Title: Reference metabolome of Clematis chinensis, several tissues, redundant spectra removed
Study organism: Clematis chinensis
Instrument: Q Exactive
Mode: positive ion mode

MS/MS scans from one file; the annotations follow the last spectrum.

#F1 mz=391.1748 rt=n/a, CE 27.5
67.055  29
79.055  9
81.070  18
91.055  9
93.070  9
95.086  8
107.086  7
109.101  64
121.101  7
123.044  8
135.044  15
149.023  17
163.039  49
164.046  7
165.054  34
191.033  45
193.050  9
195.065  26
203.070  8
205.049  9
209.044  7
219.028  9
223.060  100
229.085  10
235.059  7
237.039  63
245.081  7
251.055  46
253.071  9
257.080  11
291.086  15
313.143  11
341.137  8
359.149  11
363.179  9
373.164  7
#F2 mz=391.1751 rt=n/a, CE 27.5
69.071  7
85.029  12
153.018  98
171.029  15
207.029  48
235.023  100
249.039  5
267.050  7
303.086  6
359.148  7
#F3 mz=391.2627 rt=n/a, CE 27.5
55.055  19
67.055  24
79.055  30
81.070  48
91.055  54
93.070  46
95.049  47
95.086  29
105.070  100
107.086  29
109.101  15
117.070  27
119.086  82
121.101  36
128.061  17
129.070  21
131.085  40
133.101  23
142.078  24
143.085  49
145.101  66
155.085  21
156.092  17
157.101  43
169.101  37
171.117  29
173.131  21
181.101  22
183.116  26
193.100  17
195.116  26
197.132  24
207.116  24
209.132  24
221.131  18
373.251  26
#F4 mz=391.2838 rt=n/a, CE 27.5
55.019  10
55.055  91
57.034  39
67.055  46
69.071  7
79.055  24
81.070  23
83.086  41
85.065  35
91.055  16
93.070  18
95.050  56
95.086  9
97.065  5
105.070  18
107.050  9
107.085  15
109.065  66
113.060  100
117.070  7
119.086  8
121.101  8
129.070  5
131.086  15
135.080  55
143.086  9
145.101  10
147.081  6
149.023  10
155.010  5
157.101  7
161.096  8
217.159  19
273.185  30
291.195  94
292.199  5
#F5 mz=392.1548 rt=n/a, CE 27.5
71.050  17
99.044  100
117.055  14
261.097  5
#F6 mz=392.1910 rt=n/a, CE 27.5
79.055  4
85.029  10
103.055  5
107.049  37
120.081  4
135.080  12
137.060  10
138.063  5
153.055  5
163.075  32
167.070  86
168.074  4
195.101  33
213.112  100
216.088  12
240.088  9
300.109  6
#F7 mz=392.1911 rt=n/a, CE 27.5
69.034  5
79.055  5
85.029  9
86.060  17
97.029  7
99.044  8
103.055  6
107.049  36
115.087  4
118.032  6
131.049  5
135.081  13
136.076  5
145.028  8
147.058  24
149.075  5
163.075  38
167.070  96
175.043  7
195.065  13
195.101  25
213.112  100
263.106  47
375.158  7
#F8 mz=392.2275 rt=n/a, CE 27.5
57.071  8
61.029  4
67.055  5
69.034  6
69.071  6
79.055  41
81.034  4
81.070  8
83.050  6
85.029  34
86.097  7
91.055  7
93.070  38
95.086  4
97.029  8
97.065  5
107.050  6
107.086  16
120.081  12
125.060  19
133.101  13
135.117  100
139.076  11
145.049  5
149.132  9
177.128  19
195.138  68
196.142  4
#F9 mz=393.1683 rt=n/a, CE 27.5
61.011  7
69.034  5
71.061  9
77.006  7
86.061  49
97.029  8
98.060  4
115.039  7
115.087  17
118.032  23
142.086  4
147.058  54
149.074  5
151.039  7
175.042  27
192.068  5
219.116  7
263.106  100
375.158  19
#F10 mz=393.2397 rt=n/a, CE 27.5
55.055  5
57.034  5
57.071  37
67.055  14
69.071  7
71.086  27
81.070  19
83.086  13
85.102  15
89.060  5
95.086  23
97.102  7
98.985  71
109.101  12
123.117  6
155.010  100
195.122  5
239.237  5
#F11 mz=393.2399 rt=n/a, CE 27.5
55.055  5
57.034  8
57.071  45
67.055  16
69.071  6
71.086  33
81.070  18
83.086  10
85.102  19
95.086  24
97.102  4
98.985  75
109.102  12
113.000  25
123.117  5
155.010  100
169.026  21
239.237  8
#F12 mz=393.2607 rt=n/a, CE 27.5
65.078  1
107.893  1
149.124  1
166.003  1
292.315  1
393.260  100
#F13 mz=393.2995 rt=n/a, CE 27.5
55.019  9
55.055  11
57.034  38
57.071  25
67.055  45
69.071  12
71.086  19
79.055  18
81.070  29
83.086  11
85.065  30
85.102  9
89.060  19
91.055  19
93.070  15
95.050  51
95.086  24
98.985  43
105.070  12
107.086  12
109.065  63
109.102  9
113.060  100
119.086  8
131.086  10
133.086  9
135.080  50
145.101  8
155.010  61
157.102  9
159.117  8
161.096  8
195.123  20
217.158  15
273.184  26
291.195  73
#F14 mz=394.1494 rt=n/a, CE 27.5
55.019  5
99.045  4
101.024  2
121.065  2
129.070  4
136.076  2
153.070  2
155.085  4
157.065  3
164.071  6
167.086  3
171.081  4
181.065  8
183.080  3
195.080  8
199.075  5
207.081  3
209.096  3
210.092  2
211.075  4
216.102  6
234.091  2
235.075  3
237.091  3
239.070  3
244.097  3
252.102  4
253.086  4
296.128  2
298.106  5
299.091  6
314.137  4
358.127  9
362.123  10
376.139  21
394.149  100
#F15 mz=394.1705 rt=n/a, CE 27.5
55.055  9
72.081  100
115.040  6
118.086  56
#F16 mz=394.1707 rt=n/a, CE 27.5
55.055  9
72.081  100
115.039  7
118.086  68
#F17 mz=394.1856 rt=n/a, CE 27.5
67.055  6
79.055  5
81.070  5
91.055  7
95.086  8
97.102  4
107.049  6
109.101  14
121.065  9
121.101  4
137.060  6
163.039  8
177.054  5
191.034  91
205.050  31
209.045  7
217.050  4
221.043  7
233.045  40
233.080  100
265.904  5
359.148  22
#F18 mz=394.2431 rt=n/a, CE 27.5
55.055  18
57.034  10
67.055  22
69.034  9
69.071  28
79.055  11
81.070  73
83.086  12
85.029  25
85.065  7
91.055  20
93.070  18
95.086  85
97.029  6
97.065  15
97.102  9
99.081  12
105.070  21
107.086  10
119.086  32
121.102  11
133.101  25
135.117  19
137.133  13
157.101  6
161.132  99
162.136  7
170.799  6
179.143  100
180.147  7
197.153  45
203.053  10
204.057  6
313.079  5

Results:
F1 (391.1748): Peaks explained: 237.039 C11H9O6+, 223.060 C11H11O5+, 163.039 C9H7O3+, 109.101 C8H13+. Likely formula C21H26O7 ([M+H]+, ion C21H27O7+). Confidence 0.84.
F2 (391.1751): Likely formula C21H26O7 ([M+H]+, ion C21H27O7+).
F3 (391.2627): Level 4: C25H36O2 | [M+Na]+.
F4 (391.2838): Composition C24H39O4+; not identified further. Confidence 1.00.
F5 (392.1548): Fragments: 261.097 C11H17O7+, 117.055 C5H9O3+, 99.044 C5H7O2+, 71.050 C4H7O+. Likely formula C16H22O10 ([M+NH4]+, ion C16H26NO10+). Confidence 0.99.
F6 (392.1910): Fragments: 213.112 C11H17O4+, 195.101 C11H15O3+, 167.070 C9H11O3+, 107.049 C7H7O+. Likely formula C17H26O9 ([M+NH4]+, ion C17H30NO9+). Confidence 0.98.
Chance of each structure for C17H26O9 [M+NH4]+: Dihydrosyringin, COc1cc(CCCO)cc(OC)c1OC1OC(CO)C(O)C(O)C1O (0.47) | something else (0.53)
F7 (392.1911): Likely formula C17H26O9 ([M+NH4]+, ion C17H30NO9+).
Chance of each structure for C17H26O9 [M+NH4]+: Dihydrosyringin, COc1cc(CCCO)cc(OC)c1OC1OC(CO)C(O)C(O)C1O (0.47) | something else (0.53)
F8 (392.2275): Composition C18H34NO8+; not identified further. Likely class: Fatty Acyls.
F9 (393.1683): Likely formula C16H28N2O7S ([M+H]+, ion C16H29N2O7S+).
F10 (393.2397): Peaks explained: 155.010 C3H8O5P+, 98.985 H4O4P+, 71.086 C5H11+, 57.071 C4H9+. Composition C19H38O6P+; not identified further. Likely class: Glycerophospholipids. Confidence 1.00.
Chance of each structure for C19H37O6P [M+H]+: CPA(16:0/0:0), CCCCCCCCCCCCCCCC(=O)OCC1COP(=O)(O)O1 (0.30) | something else (0.70)
F11 (393.2399): Composition C19H38O6P+; not identified further.
Chance of each structure for C19H37O6P [M+H]+: CPA(16:0/0:0), CCCCCCCCCCCCCCCC(=O)OCC1COP(=O)(O)O1 (0.30) | something else (0.70)
F12 (393.2607): No annotation.
F13 (393.2995): Fragments: 291.195 C18H27O3+, 113.060 C6H9O2+. Composition C24H41O4+; not identified further. Confidence 0.98.
F14 (394.1494): Main product ions: 376.139 C19H22NO7+, 362.123 C18H20NO7+, 358.127 C19H20NO6+, 181.065 C13H9O+. Tentative composition C19H24NO8+. Confidence 0.90.
F15 (394.1705): Assigned ions: 118.086 C5H12NO2+, 115.040 C5H7O3+, 72.081 C4H10N+, 55.055 C4H7+. Composition C16H28NO10+; not identified further. Confidence 0.99.
F16 (394.1707): Fragment formulas: 118.086 C5H12NO2+, 115.039 C5H7O3+, 72.081 C4H10N+, 55.055 C4H7+. Composition C16H28NO10+; not identified further. Confidence 0.99.
F17 (394.1856): Composition C20H28NO7+; not identified further.
F18 (394.2431): Main product ions: 179.143 C12H19O+, 161.132 C12H17+, 95.086 C7H11+. Likely formula C18H32O8 ([M+NH4]+, ion C18H36NO8+). Confidence 0.98.
